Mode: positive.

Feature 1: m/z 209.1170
	209.117; 100 C12H17O3+ (precursor)
	139.039; 44 C7H7O3+ loss of C5H10
	97.028; 39 C5H5O2+ loss of C7H12O
	157.086; 34 C8H13O3+ loss of C4H4
	84.960; 23
	155.070; 22 C8H11O3+ loss of C4H6
	93.070; 20 C7H9+ loss of C5H8O3
	97.065; 20 C6H9O+ loss of C6H8O2
	83.086; 18 C6H11+ loss of C6H6O3
	69.070; 17 C5H9+ loss of C7H8O3
	111.080; 16 C7H11O+ loss of C5H6O2
	154.063; 14 C8H10O3+•
	139.075; 13 C8H11O2+ loss of C4H6O
	111.044; 11 C6H7O2+ loss of C6H10O
	167.107; 10 C10H15O2+ loss of C2H2O
	124.076; 9
	55.055; 8 C4H7+ loss of C8H10O3
	81.070; 8 C6H9+ loss of C6H8O3
	149.060; 7 C9H9O2+ loss of C3H8O
	95.049; 7 C6H7O+ loss of C6H10O2
	191.107; 6 C12H15O2+ loss of H2O
	107.049; 6 C7H7O+ loss of C5H10O2
	167.071; 4 C9H11O3+ loss of C3H6
	79.054; 4 C6H7+ loss of C6H10O3
	163.111; 4 C11H15O+ loss of CH2O2
	95.086; 4 C7H11+ loss of C5H6O3
	125.060; 4 C7H9O2+ loss of C5H8O
	166.159; 4
-> Ion formula C12H17O3+; adduct and structure open. Confidence 1.00. tR 186 s.

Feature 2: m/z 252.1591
	252.159; 100 C14H22NO3+ (precursor)
	234.149; 46 C14H20NO2+ loss of H2O
	62.060; 15 C2H8NO+ loss of C12H14O2
	131.086; 11 C10H11+ loss of C4H11NO3
	89.060; 9
	93.070; 9 C7H9+ loss of C7H13NO3
	231.058; 7
	145.175; 7
	121.101; 7 C9H13+ loss of C5H9NO3
	212.126; 6
	56.025; 6
-> Ion formula C14H22NO3+; adduct and structure open. Confidence 0.98. tR 207 s.
Candidates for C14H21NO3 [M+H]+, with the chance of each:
CCC=CCC1C(=O)C=CC1CC(=O)NCCO, p=0.10
O=C(C=C1CCC2CCCC(=O)C2C1)NCCO, p=0.04
other, p=0.86

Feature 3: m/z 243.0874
	243.088; 100 C12H11N4O2+ (precursor)
	172.087; 19 C10H10N3+ loss of C2HNO2
	216.077; 15 C11H10N3O2+ loss of HCN
	200.082; 3 C11H10N3O+ loss of HNCO
	198.066; 2 C11H8N3O+ loss of CH3NO
-> lumichrome, Cc1cc2nc3[nH]c(=O)[nH]c(=O)c3nc2cc1C; C12H10N4O2, [M+H]+. No standard was run. Likely class: Pteridines and derivatives. Confidence 0.95. tR 193 s.
Candidates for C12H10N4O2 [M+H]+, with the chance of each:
lumichrome, Cc1cc2nc3[nH]c(=O)[nH]c(=O)c3nc2cc1C, p=0.95
other, p=0.05

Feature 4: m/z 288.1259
	242.121; 100 C12H20NO2S+ loss of CH2O2
	90.976; 47
	288.126; 35 C13H22NO4S+ (precursor)
	201.095; 21 C10H17O2S+ loss of C3H5NO2
	95.086; 6 C7H11+ loss of C6H11NO4S
	228.107; 5
	161.891; 5
-> Ion formula C13H22NO4S+; adduct and structure open. Confidence 0.91. tR 188 s.

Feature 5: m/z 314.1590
	126.091; 100 C7H12NO+ loss of C8H12O5
	83.086; 32 C6H11+
	236.128; 17 C13H18NO3+ loss of C2H6O3
	314.159; 14 C15H24NO6+ (precursor)
	55.055; 12 C4H7+
	278.138; 12 C15H20NO4+ loss of 2 H2O
	296.149; 9 C15H22NO5+ loss of H2O
	250.143; 7 C14H20NO3+ loss of CH2O2 + H2O
	196.133; 7 C11H18NO2+ loss of C4H6O4
-> Ion formula C15H24NO6+; adduct and structure open. Confidence 0.97. tR 200 s.

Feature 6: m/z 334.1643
	281.117; 100 C18H17O3+ loss of 2 H2O + NH3
	133.065; 47 C9H9O+
	107.049; 24 C7H7O+
	187.075; 22 C12H11O2+ loss of C6H13NO3
	205.086; 15 C12H13O3+ loss of C6H11NO2
	263.106; 15 C18H15O2+ loss of H9NO3
	282.120; 13
	145.065; 7 C10H9O+ loss of C8H15NO4
	281.146; 6
	161.060; 5 C10H9O2+ loss of C8H15NO3
	239.106; 5 C16H15O2+ loss of C2H9NO3
	315.196; 4
-> Ion C18H24NO5+, likely [M+NH4]+ of C18H20O5; structure open. Confidence 0.97. tR 196 s.

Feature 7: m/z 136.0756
	136.076; 100 C8H10NO+ (precursor)
	91.054; 16 C7H7+ loss of CH3NO
	93.070; 12 C7H9+ loss of HNCO
	108.081; 7 C7H10N+ loss of CO
	126.055; 6
	81.070; 6 C6H9+ loss of C2HNO
	53.039; 5 C4H5+ loss of C4H5NO
	67.055; 4 C5H7+ loss of C3H3NO
	109.065; 4 C7H9O+ loss of HCN
	95.049; 3 C6H7O+ loss of C2H3N
	107.085; 3
	95.086; 2
	79.054; 2 C6H7+ loss of C2H3NO
	81.034; 1 C5H5O+ loss of C3H5N
	119.086; 1
	70.942; 1
	109.100; 1
	111.968; 1
	55.018; 1 C3H3O+ loss of C5H7N
	133.102; 1
	76.933; 1
	106.989; 1
	70.891; 1
-> Ion formula C8H10NO+; adduct and structure open. Confidence 1.00. tR 200 s.

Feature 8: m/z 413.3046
	413.305; 100 C27H41O3+ (precursor)
	395.295; 96 C27H39O2+ loss of H2O
	377.285; 61 C27H37O+ loss of 2 H2O
	109.101; 33 C8H13+
	81.070; 25
	159.116; 23 C12H15+
	107.086; 21 C8H11+
	251.179; 19 C19H23+ loss of C8H18O3
	157.101; 18 C12H13+
	269.189; 17 C19H25O+ loss of C8H16O2
	171.117; 16 C13H15+
	119.086; 14 C9H11+
	105.070; 14 C8H9+
	396.298; 14
	225.164; 14 C17H21+ loss of C10H20O3
	185.133; 13 C14H17+
	359.275; 13
	131.085; 13 C10H11+
	145.100; 12 C11H13+
	249.165; 12
	93.070; 12
	143.086; 8 C11H11+
	223.150; 7
	95.086; 7 C7H11+
	121.101; 7 C9H13+
	395.248; 6
	250.171; 6
	199.149; 6 C15H19+
-> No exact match. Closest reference: 5beta-Bufol, CC(CCCC(C)(O)CO)C1CCC2C3C(O)CC4CC(O)CCC4(C)C3CC(O)C12C ([M+H-2H2O]+ 417.3363), shifted by -4.0313 (-H4). Ion formula C27H41O3+. The link is tentative. tR 203 s.

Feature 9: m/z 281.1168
	281.117; 100 C18H17O3+ (precursor)
	107.049; 82 C7H7O+ loss of C11H10O2
	263.106; 31 C18H15O2+ loss of H2O
	187.075; 25 C12H11O2+ loss of C6H6O
	133.065; 24 C9H9O+ loss of C9H8O2
	145.065; 18 C10H9O+ loss of C8H8O2
	161.060; 17 C10H9O2+ loss of C8H8O
	239.106; 8 C16H15O2+ loss of C2H2O
	159.080; 4 C11H11O+ loss of C7H6O2
	108.052; 4
	125.096; 4
-> Ion formula C18H17O3+; adduct and structure open. Confidence 1.00. tR 196 s.

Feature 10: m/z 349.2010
	289.181; 100 C18H25O3+ loss of C2H4O2
	243.174; 57 C17H23O+ loss of C3H6O4
	225.165; 26
	349.200; 16 C20H29O5+ (precursor)
	290.183; 13
	95.086; 12 C7H11+
	271.170; 9 C18H23O2+ loss of C2H6O3
	331.194; 9
	159.118; 8 C12H15+ loss of C8H14O5
	215.181; 8
	295.208; 8
	172.835; 8
	240.775; 8
	60.949; 7
	81.070; 7 C6H9+
	145.102; 7 C11H13+
	223.926; 7
-> Ion C20H29O5+, likely [M+H]+ of C20H28O5; structure open. Confidence 0.96. tR 193 s.
Candidates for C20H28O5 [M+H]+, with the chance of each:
Gibberellin A53, C=C1CC23CC1(O)CCC2C1(C)CCCC(C)(C(=O)O)C1C3C(=O)O, p=0.18
CC(=O)OC1CCC2(C)C(C1)CC1OC3OC(=O)C4(C)CCC2C1C34, p=0.07
other, p=0.75

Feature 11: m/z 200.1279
	126.091; 100 C7H12NO+ loss of C3H6O2
	200.128; 35 C10H18NO3+ (precursor)
	83.086; 20 C6H11+ loss of C4H7NO3
	55.055; 8 C4H7+ loss of C6H11NO3
-> Ion formula C10H18NO3+; adduct and structure open. Confidence 1.00. tR 198 s.

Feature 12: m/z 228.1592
	228.159; 100 C12H22NO3+ (precursor)
	210.149; 91 C12H20NO2+ loss of H2O
	138.128; 13 C9H16N+ loss of C3H6O3
	93.070; 4 C7H9+ loss of C5H13NO3
-> Ion formula C12H22NO3+; adduct and structure open. Confidence 0.99. tR 183 s.

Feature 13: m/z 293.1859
	168.102; 100 C9H14NO2+ loss of C7H11NO
	108.081; 33 C7H10N+ loss of C9H15NO3
	150.092; 11 C9H12NO+ loss of C7H13NO2
	126.091; 8 C7H12NO+ loss of C9H13NO2
-> Ion formula C16H25N2O3+; adduct and structure open. Confidence 0.98. tR 189 s.

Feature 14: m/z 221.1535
	221.154; 100 C14H21O2+ (precursor)
	161.133; 77 C12H17+ loss of C2H4O2
	203.143; 56 C14H19O+ loss of H2O
	119.086; 52 C9H11+ loss of C5H10O2
	105.070; 47 C8H9+ loss of C6H12O2
	175.149; 44 C13H19+ loss of CH2O2
	93.070; 44 C7H9+ loss of C7H12O2
	67.055; 38 C5H7+ loss of C9H14O2
	193.160; 35 C13H21O+ loss of CO
	123.081; 35 C8H11O+ loss of C6H10O
	161.097; 34 C11H13O+ loss of C3H8O
	133.101; 32 C10H13+ loss of C4H8O2
	95.086; 31 C7H11+ loss of C7H10O2
	185.133; 31 C14H17+ loss of 2 H2O
	81.070; 27 C6H9+ loss of C8H12O2
	137.097; 24 C9H13O+ loss of C5H8O
	90.976; 23
	91.055; 13 C7H7+ loss of C7H14O2
	109.102; 13 C8H13+ loss of C6H8O2
	147.081; 13 C10H11O+ loss of C4H10O
	107.086; 13 C8H11+ loss of C6H10O2
	109.065; 12 C7H9O+ loss of C7H12O
	97.065; 11 C6H9O+ loss of C8H12O
	151.076; 11 C9H11O2+ loss of C5H10
	157.102; 10 C12H13+ loss of C2H8O2
	113.060; 10 C6H9O2+ loss of C8H12
	143.086; 9 C11H11+ loss of C3H10O2
	71.050; 9 C4H7O+ loss of C10H14O
-> Ion formula C14H21O2+; adduct and structure open. Confidence 1.00. tR 202 s.

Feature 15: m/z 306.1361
	306.137; 100 C13H24NO5S+ (precursor)
	201.094; 93 C10H17O2S+ loss of C3H7NO3
	288.126; 79 C13H22NO4S+ loss of H2O
	146.027; 60 C5H8NO2S+ loss of C8H16O3
	180.102; 57 C10H14NO2+ loss of C3H10O3S
	228.106; 43 C11H18NO2S+ loss of C2H6O3
	95.086; 42 C7H11+
	242.121; 32 C12H20NO2S+ loss of CH2O2 + H2O
	164.071; 15 C9H10NO2+ loss of C4H14O3S
	124.075; 11 C7H10NO+ loss of C6H14O4S
	245.165; 11
	87.026; 10 C4H7S+
	172.042; 10 C7H10NO2S+ loss of C6H14O3
	166.086; 9 C9H12NO2+ loss of C4H12O3S
	67.054; 9 C5H7+
	138.091; 9 C8H12NO+ loss of C5H12O4S
	100.022; 7 C4H6NS+
	69.010; 5
-> Ion C13H24NO5S+, likely [M+H]+ of C13H23NO5S; structure open. Confidence 0.97. tR 189 s.

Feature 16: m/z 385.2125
	220.133; 100 C13H18NO2+ loss of C9H11NO2
	237.160; 72 C13H21N2O2+ loss of C9H8O2
	72.081; 43 C4H10N+
	385.215; 31 C22H29N2O4+ (precursor)
	149.060; 21 C9H9O2+
	107.049; 17 C7H7O+
	121.065; 8 C8H9O+
	221.137; 6
	238.163; 5
-> Ion formula C22H29N2O4+; adduct and structure open. Confidence 0.98. tR 203 s.

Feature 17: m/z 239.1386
	126.091; 100 C7H12NO+ loss of C5H7NO2
	83.086; 52 C6H11+ loss of C6H8N2O3
	193.086; 33 C11H13O3+ loss of CH6N2
	55.055; 23 C4H7+ loss of C8H12N2O3
	151.076; 6 C9H11O2+ loss of C3H8N2O
-> Ion formula C12H19N2O3+; adduct and structure open. Confidence 0.99. tR 192 s.

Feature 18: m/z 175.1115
	175.112; 100 C12H15O+ (precursor)
	157.101; 39 C12H13+ loss of H2O
	119.086; 15 C9H11+ loss of C3H4O
	147.117; 14 C11H15+ loss of CO
	91.054; 12 C7H7+ loss of C5H8O
	129.070; 11 C10H9+ loss of C2H6O
	133.101; 9 C10H13+ loss of C2H2O
	131.086; 9 C10H11+ loss of C2H4O
	105.070; 8 C8H9+ loss of C4H6O
	67.055; 6 C5H7+ loss of C7H8O
	147.080; 4 C10H11O+ loss of C2H4
	79.055; 3 C6H7+ loss of C6H8O
	81.070; 3 C6H9+ loss of C6H6O
	97.065; 3 C6H9O+ loss of C6H6
	55.018; 3 C3H3O+ loss of C9H12
-> Ion formula C12H15O+; adduct and structure open. Confidence 1.00. tR 201 s.

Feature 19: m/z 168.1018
	108.081; 100 C7H10N+ loss of C2H4O2
	84.960; 21
	168.102; 18 C9H14NO2+ (precursor)
	150.091; 6 C9H12NO+ loss of H2O
-> Ion C9H14NO2+, likely [M+H]+ of C9H13NO2; structure open. Confidence 0.99. tR 204 s.

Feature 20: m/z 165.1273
	165.127; 100 C11H17O+ (precursor)
	147.117; 73 C11H15+ loss of H2O
	121.101; 37 C9H13+ loss of C2H4O
	119.086; 30 C9H11+ loss of C2H6O
	81.070; 29 C6H9+ loss of C5H8O
	105.070; 28 C8H9+ loss of C3H8O
	136.076; 27
	93.070; 20 C7H9+ loss of C4H8O
	137.079; 17
	138.091; 17
	95.086; 17 C7H11+ loss of C4H6O
	107.086; 16 C8H11+ loss of C3H6O
	91.054; 14 C7H7+ loss of C4H10O
	67.055; 13 C5H7+ loss of C6H10O
	97.065; 12 C6H9O+ loss of C5H8
	79.054; 12 C6H7+ loss of C5H10O
	142.967; 11
	109.065; 10 C7H9O+ loss of C4H8
	123.117; 6 C9H15+ loss of C2H2O
	123.080; 6 C8H11O+ loss of C3H6
	148.120; 5
	83.049; 4 C5H7O+ loss of C6H10
	137.096; 3 C9H13O+ loss of C2H4
	109.101; 3 C8H13+ loss of C3H4O
-> Ion formula C11H17O+; adduct and structure open. Confidence 1.00. tR 202 s.

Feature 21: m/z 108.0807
	108.081; 100 C7H10N+ (precursor)
	67.055; 22 C5H7+ loss of C2H3N
	79.054; 11 C6H7+ loss of CH3N
	81.070; 9 C6H9+ loss of HCN
	93.057; 9 C6H7N+•
	91.054; 5 C7H7+ loss of NH3
	86.007; 4
	81.034; 2
	80.050; 2 C5H6N+ loss of C2H4
	53.039; 2 C4H5+ loss of C3H5N
	105.070; 1
	65.039; 1 C5H5+ loss of C2H5N
	55.055; 1 C4H7+ loss of C3H3N
-> Ion formula C7H10N+; adduct and structure open. Confidence 1.00. tR 204 s.

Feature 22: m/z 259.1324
	186.104; 100 C13H14O+•
	259.133; 43 C16H19O3+ (precursor)
	199.112; 19 C14H15O+ loss of C2H4O2
	244.109; 13 C15H16O3+•
	187.108; 6
-> Ion formula C16H19O3+; adduct and structure open. Confidence 0.99. tR 184 s.

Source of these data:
Organism or sample type: Rattus norvegicus
Instrument: Q Exactive
Preparation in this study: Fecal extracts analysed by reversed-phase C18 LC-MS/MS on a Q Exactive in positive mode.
Setting: chronic disruption of rhythms
Treatment: control diet
Material: feces
Study: ONR Primary - Rat - fecal
Keywords: ONR, Stool, metabolomics, sleep, GNPS
